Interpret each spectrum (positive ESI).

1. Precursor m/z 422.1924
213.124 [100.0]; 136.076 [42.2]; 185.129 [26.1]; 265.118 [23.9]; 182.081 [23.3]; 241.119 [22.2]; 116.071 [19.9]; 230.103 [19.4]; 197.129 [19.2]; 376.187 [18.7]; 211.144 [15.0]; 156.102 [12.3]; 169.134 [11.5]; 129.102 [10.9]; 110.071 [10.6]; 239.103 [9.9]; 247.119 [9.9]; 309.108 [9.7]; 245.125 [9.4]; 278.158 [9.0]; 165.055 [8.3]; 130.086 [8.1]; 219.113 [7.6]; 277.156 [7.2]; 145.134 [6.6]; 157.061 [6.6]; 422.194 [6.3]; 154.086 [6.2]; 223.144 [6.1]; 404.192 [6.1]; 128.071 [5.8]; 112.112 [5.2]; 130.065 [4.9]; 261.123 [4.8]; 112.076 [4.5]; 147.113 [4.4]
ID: The ion is C20H28N3O7+. Estimated probability 1.00. RT 2.4 min.
Assigned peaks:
  110.071 C5H8N3+
  112.076 C6H10NO+
  112.112 C7H14N+
  116.071 C5H10NO2+
  128.071 C6H10NO2+
  129.102 C6H13N2O+
  130.065 C9H8N+
  130.086 C6H12NO2+
  136.076 C8H10NO+
  145.134 C7H17N2O+
  147.113 C6H15N2O2+
  154.086 C8H12NO2+
  156.102 C8H14NO2+
  157.061 C6H9N2O3+
  165.055 C9H9O3+
  169.134 C9H17N2O+
  182.081 C9H12NO3+
  185.129 C9H17N2O2+
  197.129 C10H17N2O2+
  211.144 C11H19N2O2+
  213.124 C10H17N2O3+
  219.113 C12H15N2O2+
  223.144 C12H19N2O2+
  230.103 C10H16NO5+
  239.103 C11H15N2O4+
  241.119 C11H17N2O4+
  261.123 C14H17N2O3+
  265.118 C13H17N2O4+
  277.156 C15H21N2O3+
  309.108 C14H17N2O6+
  376.187 C19H26N3O5+ loss of CH2O2
  422.194 C20H28N3O7+ (precursor)

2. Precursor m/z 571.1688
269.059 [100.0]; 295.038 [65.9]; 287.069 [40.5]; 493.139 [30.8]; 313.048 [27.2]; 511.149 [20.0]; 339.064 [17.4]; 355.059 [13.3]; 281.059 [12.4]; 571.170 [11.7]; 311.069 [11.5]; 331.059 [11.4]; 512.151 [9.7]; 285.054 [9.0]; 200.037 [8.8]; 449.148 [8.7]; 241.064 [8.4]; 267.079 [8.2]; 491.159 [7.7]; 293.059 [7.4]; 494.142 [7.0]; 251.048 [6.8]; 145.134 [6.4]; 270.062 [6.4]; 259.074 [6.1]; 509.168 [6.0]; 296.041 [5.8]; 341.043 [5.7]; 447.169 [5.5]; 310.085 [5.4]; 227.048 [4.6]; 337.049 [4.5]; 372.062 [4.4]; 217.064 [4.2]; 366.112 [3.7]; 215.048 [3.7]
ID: Ion C24H24FN8O8+; neutral C24H23FN8O8, RDBE 17; structure open. RT 2.5 min.
Assigned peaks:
  217.064 C9H6FN6+
  310.085 C14H9FN7O+
  313.048 C13H6FN6O3+
  331.059 C13H8FN6O4+
  339.064 C15H8FN6O3+
  355.059 C15H8FN6O4+
  491.159 C23H20FN8O4+ loss of CH4O4
  493.139 C22H18FN8O5+ loss of C2H6O3
  509.168 C23H22FN8O5+ loss of CH2O3
  511.149 C22H20FN8O6+ loss of C2H4O2
  571.170 C24H24FN8O8+ (precursor)

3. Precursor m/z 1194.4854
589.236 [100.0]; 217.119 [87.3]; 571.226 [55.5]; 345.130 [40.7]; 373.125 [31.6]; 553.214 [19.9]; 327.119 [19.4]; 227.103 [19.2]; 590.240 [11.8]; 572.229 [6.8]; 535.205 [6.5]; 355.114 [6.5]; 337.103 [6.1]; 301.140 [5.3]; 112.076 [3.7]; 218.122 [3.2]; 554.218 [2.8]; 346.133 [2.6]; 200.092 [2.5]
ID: Unassigned. RT 2.8 min.

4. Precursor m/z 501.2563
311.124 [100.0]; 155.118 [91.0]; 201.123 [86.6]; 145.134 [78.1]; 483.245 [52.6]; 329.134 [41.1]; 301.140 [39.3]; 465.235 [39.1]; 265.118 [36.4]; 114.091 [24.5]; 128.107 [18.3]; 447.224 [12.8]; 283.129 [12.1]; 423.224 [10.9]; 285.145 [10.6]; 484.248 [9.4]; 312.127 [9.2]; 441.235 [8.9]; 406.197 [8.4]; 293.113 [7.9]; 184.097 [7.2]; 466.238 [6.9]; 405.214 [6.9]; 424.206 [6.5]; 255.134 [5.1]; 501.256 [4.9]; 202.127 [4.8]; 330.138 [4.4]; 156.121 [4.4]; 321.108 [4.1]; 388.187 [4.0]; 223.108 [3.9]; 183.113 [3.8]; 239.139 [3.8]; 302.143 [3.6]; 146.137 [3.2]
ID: Ion C22H37N4O9+, likely [M+H]+ of C22H36N4O9; structure open. Estimated probability 0.95. RT 2.4 min.
Assigned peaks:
  114.091 C6H12NO+
  128.107 C7H14NO+
  145.134 C7H17N2O+
  155.118 C8H15N2O+
  184.097 C9H14NO3+
  201.123 C9H17N2O3+
  255.134 C12H19N2O4+
  265.118 C13H17N2O4+
  283.129 C13H19N2O5+
  285.145 C13H21N2O5+
  293.113 C14H17N2O5+
  301.140 C13H21N2O6+
  311.124 C14H19N2O6+
  329.134 C14H21N2O7+
  405.214 C20H29N4O5+ loss of C2H8O4
  406.197 C20H28N3O6+ loss of C2H9NO3
  423.224 C20H31N4O6+ loss of C2H6O3
  441.235 C20H33N4O7+ loss of C2H4O2
  447.224 C22H31N4O6+ loss of 3 H2O
  465.235 C22H33N4O7+ loss of 2 H2O
  483.245 C22H35N4O8+ loss of H2O
  501.256 C22H37N4O9+ (precursor)

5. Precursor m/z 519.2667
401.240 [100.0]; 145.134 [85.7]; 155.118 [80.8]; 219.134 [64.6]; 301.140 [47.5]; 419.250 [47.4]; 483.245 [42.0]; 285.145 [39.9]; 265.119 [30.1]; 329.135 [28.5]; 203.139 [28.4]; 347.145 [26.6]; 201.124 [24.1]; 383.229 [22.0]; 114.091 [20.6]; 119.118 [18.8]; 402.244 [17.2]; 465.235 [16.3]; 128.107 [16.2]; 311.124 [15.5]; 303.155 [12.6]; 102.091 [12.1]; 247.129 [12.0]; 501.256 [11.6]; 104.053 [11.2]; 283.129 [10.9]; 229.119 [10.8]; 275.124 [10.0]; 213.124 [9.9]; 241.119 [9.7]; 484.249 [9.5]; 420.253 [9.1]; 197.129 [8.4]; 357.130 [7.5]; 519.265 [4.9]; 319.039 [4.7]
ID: Ion C22H39N4O10+, likely [M+H]+ of C22H38N4O10; structure open. Estimated probability 0.98. RT 2.4 min.
Assigned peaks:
  102.091 C5H12NO+
  114.091 C6H12NO+
  119.118 C5H15N2O+
  128.107 C7H14NO+
  145.134 C7H17N2O+
  155.118 C8H15N2O+
  197.129 C10H17N2O2+
  201.124 C9H17N2O3+
  203.139 C9H19N2O3+
  213.124 C10H17N2O3+
  219.134 C9H19N2O4+
  229.119 C10H17N2O4+
  241.119 C11H17N2O4+
  247.129 C10H19N2O5+
  265.119 C13H17N2O4+
  275.124 C11H19N2O6+
  283.129 C13H19N2O5+
  285.145 C13H21N2O5+
  301.140 C13H21N2O6+
  303.155 C13H23N2O6+
  311.124 C14H19N2O6+
  329.135 C14H21N2O7+
  347.145 C14H23N2O8+
  357.130 C15H21N2O8+
  383.229 C18H31N4O5+
  401.240 C18H33N4O6+
  419.250 C18H35N4O7+
  465.235 C22H33N4O7+ loss of 3 H2O
  483.245 C22H35N4O8+ loss of 2 H2O
  501.256 C22H37N4O9+ loss of H2O
  519.265 C22H39N4O10+ (precursor)

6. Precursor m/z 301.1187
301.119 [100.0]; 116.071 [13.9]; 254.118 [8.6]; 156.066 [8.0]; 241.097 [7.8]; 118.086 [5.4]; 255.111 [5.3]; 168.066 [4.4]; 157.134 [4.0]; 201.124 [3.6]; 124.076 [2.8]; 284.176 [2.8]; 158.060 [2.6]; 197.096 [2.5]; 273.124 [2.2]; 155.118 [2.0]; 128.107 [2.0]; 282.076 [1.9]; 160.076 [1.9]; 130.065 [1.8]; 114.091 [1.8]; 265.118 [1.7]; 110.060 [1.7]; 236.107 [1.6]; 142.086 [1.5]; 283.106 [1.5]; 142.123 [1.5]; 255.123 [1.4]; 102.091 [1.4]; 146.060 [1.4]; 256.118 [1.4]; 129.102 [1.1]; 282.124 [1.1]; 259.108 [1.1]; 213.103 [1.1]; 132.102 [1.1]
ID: The ion is C16H17N2O4+. Estimated probability 0.98. RT 2.4 min.
Assigned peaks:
  110.060 C6H8NO+
  114.091 C6H12NO+
  116.071 C5H10NO2+
  124.076 C7H10NO+
  130.065 C9H8N+
  142.086 C7H12NO2+
  146.060 C9H8NO+
  156.066 C7H10NO3+
  158.060 C10H8NO+
  160.076 C10H10NO+
  168.066 C8H10NO3+
  197.096 C14H13O+
  213.103 C13H13N2O+ loss of C3H4O3
  241.097 C14H13N2O2+ loss of C2H4O2
  259.108 C14H15N2O3+ loss of C2H2O
  273.124 C15H17N2O3+ loss of CO
  301.119 C16H17N2O4+ (precursor)

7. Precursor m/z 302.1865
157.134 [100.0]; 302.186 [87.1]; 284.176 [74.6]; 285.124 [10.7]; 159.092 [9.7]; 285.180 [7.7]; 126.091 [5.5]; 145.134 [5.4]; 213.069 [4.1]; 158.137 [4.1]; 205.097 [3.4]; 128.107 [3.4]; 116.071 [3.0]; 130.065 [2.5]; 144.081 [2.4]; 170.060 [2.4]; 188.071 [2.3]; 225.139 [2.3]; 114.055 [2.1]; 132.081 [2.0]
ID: Best ion formula, uncertain: C17H24N3O2+. Estimated probability 0.79. RT 2.4 min.
Assigned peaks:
  126.091 C7H12NO+
  145.134 C7H17N2O+
  157.134 C8H17N2O+
  159.092 C10H11N2+
  284.176 C17H22N3O+ loss of H2O
  302.186 C17H24N3O2+ (precursor)

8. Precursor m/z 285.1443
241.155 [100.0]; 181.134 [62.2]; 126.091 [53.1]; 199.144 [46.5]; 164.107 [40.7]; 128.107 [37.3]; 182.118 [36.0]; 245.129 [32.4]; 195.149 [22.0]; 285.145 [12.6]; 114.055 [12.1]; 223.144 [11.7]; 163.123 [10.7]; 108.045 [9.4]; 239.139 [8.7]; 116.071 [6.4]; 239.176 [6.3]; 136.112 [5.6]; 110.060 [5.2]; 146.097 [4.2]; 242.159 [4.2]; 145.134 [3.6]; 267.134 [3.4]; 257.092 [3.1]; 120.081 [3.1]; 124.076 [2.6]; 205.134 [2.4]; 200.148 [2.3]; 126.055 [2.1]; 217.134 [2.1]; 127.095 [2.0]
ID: The ion is C13H21N2O5+. Estimated probability 0.93. RT 2.8 min.
Assigned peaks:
  108.045 C6H6NO+
  110.060 C6H8NO+
  114.055 C5H8NO2+
  116.071 C5H10NO2+
  126.091 C7H12NO+
  128.107 C7H14NO+
  136.112 C9H14N+
  146.097 C10H12N+
  163.123 C10H15N2+
  164.107 C10H14NO+
  181.134 C10H17N2O+
  182.118 C10H16NO2+
  195.149 C11H19N2O+ loss of C2H2O4
  199.144 C10H19N2O2+ loss of C3H2O3
  223.144 C12H19N2O2+ loss of CH2O3
  239.139 C12H19N2O3+ loss of CH2O2
  241.155 C12H21N2O3+ loss of CO2
  285.145 C13H21N2O5+ (precursor)

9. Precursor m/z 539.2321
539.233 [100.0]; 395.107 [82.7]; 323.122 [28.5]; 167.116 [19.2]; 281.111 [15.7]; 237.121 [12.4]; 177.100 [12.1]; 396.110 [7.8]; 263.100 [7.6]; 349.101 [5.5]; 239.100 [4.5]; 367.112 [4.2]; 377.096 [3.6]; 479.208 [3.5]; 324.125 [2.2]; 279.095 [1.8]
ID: Ion C22H36N4NaO10+, likely [M+Na]+ of C22H36N4O10; structure open. Estimated probability 0.95. RT 2.5 min.
Chance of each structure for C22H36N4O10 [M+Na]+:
  CC(=O)NCCCCCNC(=O)C(O)(CC(=O)O)CC(=O)NCCCCCN(O)C(=O)C=CC(=O)O (in silico), p=0.12
  other, p=0.88
Assigned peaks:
  167.116 C7H16N2NaO+
  177.100 C8H14N2NaO+
  237.121 C10H18N2NaO3+
  239.100 C9H16N2NaO4+
  263.100 C11H16N2NaO4+
  281.111 C11H18N2NaO5+
  323.122 C13H20N2NaO6+
  349.101 C14H18N2NaO7+
  367.112 C14H20N2NaO8+
  377.096 C15H18N2NaO8+
  395.107 C15H20N2NaO9+
  539.233 C22H36N4NaO10+ (precursor)

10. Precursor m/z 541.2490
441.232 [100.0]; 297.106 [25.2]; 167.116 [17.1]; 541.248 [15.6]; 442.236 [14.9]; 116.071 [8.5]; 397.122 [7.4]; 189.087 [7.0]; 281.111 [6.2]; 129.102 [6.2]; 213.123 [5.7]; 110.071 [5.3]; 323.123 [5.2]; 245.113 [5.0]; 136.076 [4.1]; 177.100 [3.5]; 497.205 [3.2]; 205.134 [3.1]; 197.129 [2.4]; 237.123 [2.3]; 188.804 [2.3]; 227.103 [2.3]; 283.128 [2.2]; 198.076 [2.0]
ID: Ion C22H38N4NaO10+, likely [M+Na]+ of C22H38N4O10; structure open. Class: Fatty Acyls. This ion alone may not settle the call. Estimated probability 0.91. RT 2.4 min.
Assigned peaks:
  110.071 C5H8N3+
  116.071 C5H10NO2+
  129.102 C6H13N2O+
  136.076 C8H10NO+
  167.116 C7H16N2NaO+
  189.087 C7H13N2O4+
  213.123 C10H17N2O3+
  245.113 C10H17N2O5+
  281.111 C11H18N2NaO5+
  297.106 C11H18N2NaO6+
  323.123 C13H20N2NaO6+
  397.122 C15H22N2NaO9+
  441.232 C18H34N4NaO7+
  541.248 C22H38N4NaO10+ (precursor)

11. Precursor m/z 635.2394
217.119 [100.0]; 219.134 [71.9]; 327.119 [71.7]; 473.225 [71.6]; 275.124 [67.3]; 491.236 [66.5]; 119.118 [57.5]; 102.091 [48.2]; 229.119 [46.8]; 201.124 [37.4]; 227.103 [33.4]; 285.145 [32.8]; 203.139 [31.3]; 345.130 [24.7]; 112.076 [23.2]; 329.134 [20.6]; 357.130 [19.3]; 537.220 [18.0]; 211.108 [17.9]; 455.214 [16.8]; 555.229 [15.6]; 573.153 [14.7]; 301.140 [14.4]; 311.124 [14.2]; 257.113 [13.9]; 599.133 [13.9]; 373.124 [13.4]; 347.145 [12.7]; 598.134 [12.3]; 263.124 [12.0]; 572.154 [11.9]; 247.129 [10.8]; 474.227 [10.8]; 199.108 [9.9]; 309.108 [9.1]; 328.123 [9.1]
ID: Formula only (level 4): ion C23H38F3N4O13+; adduct uncertain. RT 2.5 min.
Assigned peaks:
  102.091 C5H12NO+
  112.076 C6H10NO+
  119.118 C5H15N2O+
  199.108 C9H15N2O3+
  201.124 C9H17N2O3+
  203.139 C9H19N2O3+
  217.119 C9H17N2O4+
  219.134 C9H19N2O4+
  229.119 C10H17N2O4+
  373.124 C15H21N2O9+
  537.220 C21H34FN4O11+ loss of C2H4F2O2
  555.229 C22H34F3N4O9+ loss of CH4O4

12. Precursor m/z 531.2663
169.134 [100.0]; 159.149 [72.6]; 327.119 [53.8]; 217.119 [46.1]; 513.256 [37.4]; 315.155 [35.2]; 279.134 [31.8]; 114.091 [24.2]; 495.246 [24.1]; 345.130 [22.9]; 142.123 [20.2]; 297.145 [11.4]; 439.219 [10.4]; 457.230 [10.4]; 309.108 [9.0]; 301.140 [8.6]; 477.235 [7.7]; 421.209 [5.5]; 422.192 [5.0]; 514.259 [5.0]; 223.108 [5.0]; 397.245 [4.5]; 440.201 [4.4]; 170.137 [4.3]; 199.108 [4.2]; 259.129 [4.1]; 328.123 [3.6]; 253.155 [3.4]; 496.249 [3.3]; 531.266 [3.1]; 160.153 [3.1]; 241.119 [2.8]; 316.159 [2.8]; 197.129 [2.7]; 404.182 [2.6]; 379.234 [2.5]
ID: Ion C23H39N4O10+, likely [M+H]+ of C23H38N4O10; structure open. Estimated probability 0.96. RT 2.7 min.
Assigned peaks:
  114.091 C6H12NO+
  142.123 C8H16NO+
  159.149 C8H19N2O+
  169.134 C9H17N2O+
  199.108 C9H15N2O3+
  217.119 C9H17N2O4+
  223.108 C11H15N2O3+
  259.129 C11H19N2O5+
  279.134 C14H19N2O4+
  297.145 C14H21N2O5+
  301.140 C13H21N2O6+
  309.108 C14H17N2O6+
  315.155 C14H23N2O6+
  327.119 C14H19N2O7+
  345.130 C14H21N2O8+
  397.245 C19H33N4O5+
  421.209 C20H29N4O6+
  422.192 C20H28N3O7+
  439.219 C20H31N4O7+ loss of C3H8O3
  457.230 C20H33N4O8+ loss of C3H6O2
  477.235 C23H33N4O7+ loss of 3 H2O
  495.246 C23H35N4O8+ loss of 2 H2O
  513.256 C23H37N4O9+ loss of H2O
  531.266 C23H39N4O10+ (precursor)

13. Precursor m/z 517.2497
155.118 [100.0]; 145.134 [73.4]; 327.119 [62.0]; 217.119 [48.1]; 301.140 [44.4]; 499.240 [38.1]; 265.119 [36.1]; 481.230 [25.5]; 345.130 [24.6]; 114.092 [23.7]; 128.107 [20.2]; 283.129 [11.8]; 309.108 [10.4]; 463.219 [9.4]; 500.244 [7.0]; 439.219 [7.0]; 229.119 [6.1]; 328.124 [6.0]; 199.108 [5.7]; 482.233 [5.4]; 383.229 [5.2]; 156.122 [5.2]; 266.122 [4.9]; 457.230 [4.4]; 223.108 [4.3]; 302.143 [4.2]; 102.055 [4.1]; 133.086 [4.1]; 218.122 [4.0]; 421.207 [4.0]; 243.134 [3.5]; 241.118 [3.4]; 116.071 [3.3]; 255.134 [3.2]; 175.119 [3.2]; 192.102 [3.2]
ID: Ion C22H37N4O10+, likely [M+H]+ of C22H36N4O10; structure open. Estimated probability 0.90. RT 2.7 min.
Chance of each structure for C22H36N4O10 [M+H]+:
  CC(=O)NCCCCCNC(=O)C(O)(CC(=O)O)CC(=O)NCCCCCN(O)C(=O)C=CC(=O)O (in silico), p=0.14
  other, p=0.86
Assigned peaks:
  102.055 C4H8NO2+
  114.092 C6H12NO+
  128.107 C7H14NO+
  133.086 C6H13O3+
  145.134 C7H17N2O+
  155.118 C8H15N2O+
  199.108 C9H15N2O3+
  217.119 C9H17N2O4+
  223.108 C11H15N2O3+
  229.119 C10H17N2O4+
  265.119 C13H17N2O4+
  283.129 C13H19N2O5+
  301.140 C13H21N2O6+
  309.108 C14H17N2O6+
  327.119 C14H19N2O7+
  345.130 C14H21N2O8+
  383.229 C18H31N4O5+
  439.219 C20H31N4O7+ loss of C2H6O3
  457.230 C20H33N4O8+ loss of C2H4O2
  463.219 C22H31N4O7+ loss of 3 H2O
  481.230 C22H33N4O8+ loss of 2 H2O
  499.240 C22H35N4O9+ loss of H2O

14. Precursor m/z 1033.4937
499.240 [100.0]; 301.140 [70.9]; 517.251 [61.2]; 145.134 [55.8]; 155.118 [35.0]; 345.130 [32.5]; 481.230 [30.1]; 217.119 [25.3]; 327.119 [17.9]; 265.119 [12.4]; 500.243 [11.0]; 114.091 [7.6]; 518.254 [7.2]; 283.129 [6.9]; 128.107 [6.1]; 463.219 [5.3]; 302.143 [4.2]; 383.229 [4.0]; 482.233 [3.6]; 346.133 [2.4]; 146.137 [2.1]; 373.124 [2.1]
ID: The ion is C44H73N8O20+. Estimated probability 0.98. RT 2.5 min.
Assigned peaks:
  114.091 C6H12NO+
  128.107 C7H14NO+
  145.134 C7H17N2O+
  155.118 C8H15N2O+
  217.119 C9H17N2O4+
  265.119 C13H17N2O4+
  283.129 C13H19N2O5+
  301.140 C13H21N2O6+
  327.119 C14H19N2O7+
  345.130 C14H21N2O8+

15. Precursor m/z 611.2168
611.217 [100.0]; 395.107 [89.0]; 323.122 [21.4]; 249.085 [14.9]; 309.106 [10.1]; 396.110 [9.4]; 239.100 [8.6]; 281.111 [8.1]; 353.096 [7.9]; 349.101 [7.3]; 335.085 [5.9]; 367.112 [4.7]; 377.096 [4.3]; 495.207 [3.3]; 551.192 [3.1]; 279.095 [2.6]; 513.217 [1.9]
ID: Ion C24H36N4NaO13+, likely [M+Na]+ of C24H36N4O13; structure open. Estimated probability 0.95. RT 2.7 min.
Assigned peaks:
  239.100 C9H16N2NaO4+
  249.085 C10H14N2NaO4+
  281.111 C11H18N2NaO5+
  309.106 C12H18N2NaO6+
  323.122 C13H20N2NaO6+
  335.085 C13H16N2NaO7+
  349.101 C14H18N2NaO7+
  353.096 C13H18N2NaO8+
  367.112 C14H20N2NaO8+
  377.096 C15H18N2NaO8+
  395.107 C15H20N2NaO9+
  611.217 C24H36N4NaO13+ (precursor)

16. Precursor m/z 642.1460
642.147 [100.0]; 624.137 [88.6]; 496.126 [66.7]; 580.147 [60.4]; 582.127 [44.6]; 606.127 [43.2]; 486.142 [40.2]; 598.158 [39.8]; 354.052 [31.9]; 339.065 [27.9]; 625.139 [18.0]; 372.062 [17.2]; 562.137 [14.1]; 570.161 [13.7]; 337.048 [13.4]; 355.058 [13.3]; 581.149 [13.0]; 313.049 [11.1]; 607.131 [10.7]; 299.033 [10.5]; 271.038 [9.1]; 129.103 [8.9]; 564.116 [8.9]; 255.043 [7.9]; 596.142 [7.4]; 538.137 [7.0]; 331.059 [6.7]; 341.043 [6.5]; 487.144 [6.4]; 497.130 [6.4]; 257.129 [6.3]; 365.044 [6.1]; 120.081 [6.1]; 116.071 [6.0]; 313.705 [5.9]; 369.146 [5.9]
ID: Ion C30H19F3N9O5+; neutral C30H18F3N9O5, RDBE 25; structure open. RT 2.9 min.
Assigned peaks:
  120.081 C8H10N+
  562.137 C29H15F3N9O+ loss of CH4O4
  570.161 C28H19F3N9O2+ loss of C2O3
  580.147 C29H17F3N9O2+ loss of CH2O3
  596.142 C29H17F3N9O3+ loss of CH2O2
  598.158 C29H19F3N9O3+ loss of CO2
  606.127 C30H15F3N9O3+ loss of 2 H2O
  624.137 C30H17F3N9O4+ loss of H2O
  642.147 C30H19F3N9O5+ (precursor)

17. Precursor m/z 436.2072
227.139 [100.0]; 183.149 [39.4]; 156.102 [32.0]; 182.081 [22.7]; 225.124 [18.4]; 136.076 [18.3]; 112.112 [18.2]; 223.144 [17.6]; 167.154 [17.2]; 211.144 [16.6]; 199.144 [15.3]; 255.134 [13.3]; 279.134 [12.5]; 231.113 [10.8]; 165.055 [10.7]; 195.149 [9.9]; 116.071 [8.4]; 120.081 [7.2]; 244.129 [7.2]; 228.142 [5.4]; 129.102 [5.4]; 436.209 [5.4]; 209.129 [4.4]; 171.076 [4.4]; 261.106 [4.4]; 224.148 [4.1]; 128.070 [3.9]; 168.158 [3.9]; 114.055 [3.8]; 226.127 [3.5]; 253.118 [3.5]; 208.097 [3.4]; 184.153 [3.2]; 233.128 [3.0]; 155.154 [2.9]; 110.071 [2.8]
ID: Ion C21H30N3O7+, likely [M+H]+ of C21H29N3O7; structure open. Estimated probability 0.96. RT 2.5 min.
Assigned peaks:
  112.112 C7H14N+
  116.071 C5H10NO2+
  120.081 C8H10N+
  129.102 C6H13N2O+
  136.076 C8H10NO+
  156.102 C8H14NO2+
  165.055 C9H9O3+
  167.154 C10H19N2+
  171.076 C7H11N2O3+
  182.081 C9H12NO3+
  183.149 C10H19N2O+
  195.149 C11H19N2O+
  199.144 C10H19N2O2+
  209.129 C11H17N2O2+
  211.144 C11H19N2O2+
  223.144 C12H19N2O2+
  225.124 C11H17N2O3+
  227.139 C11H19N2O3+
  231.113 C13H15N2O2+
  244.129 C10H18N3O4+
  255.134 C12H19N2O4+
  279.134 C14H19N2O4+
  436.209 C21H30N3O7+ (precursor)

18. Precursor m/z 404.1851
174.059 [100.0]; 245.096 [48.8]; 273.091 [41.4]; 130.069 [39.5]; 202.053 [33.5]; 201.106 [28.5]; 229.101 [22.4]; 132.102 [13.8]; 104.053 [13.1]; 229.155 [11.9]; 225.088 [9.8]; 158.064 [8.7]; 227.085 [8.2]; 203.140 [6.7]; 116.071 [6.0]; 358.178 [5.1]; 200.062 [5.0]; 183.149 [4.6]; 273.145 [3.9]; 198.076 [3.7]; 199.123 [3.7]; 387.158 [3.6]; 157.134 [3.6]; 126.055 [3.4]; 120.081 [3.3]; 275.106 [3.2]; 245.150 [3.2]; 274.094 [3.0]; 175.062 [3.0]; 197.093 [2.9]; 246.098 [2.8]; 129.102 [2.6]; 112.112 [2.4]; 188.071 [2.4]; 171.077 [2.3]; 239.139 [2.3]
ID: Ion C17H30N3O6S+, likely [M+H]+ of C17H29N3O6S; structure open. Class: Carboxylic acids and derivatives. Estimated probability 0.97. RT 2.9 min.
Assigned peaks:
  104.053 C4H10NS+
  116.071 C5H10NO2+
  130.069 C6H12NS+
  132.102 C6H14NO2+
  158.064 C7H12NOS+
  174.059 C7H12NO2S+
  183.149 C10H19N2O+
  201.106 C9H17N2OS+
  202.053 C8H12NO3S+
  203.140 C9H19N2O3+
  225.088 C10H13N2O4+
  227.085 C10H15N2O2S+
  229.101 C10H17N2O2S+
  229.155 C11H21N2O3+
  245.096 C10H17N2O3S+
  273.091 C11H17N2O4S+

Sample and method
Sample origin: Flavobacterium sp. GV069
Acquired on: Q Exactive
Medium: R2A
Strain: Flavobacterium sp. GV069
Material: culture supernatant
Extract: methanol-water (1:1)
Method: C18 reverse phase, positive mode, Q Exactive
Data set: Populus trees 153 microbial isolates
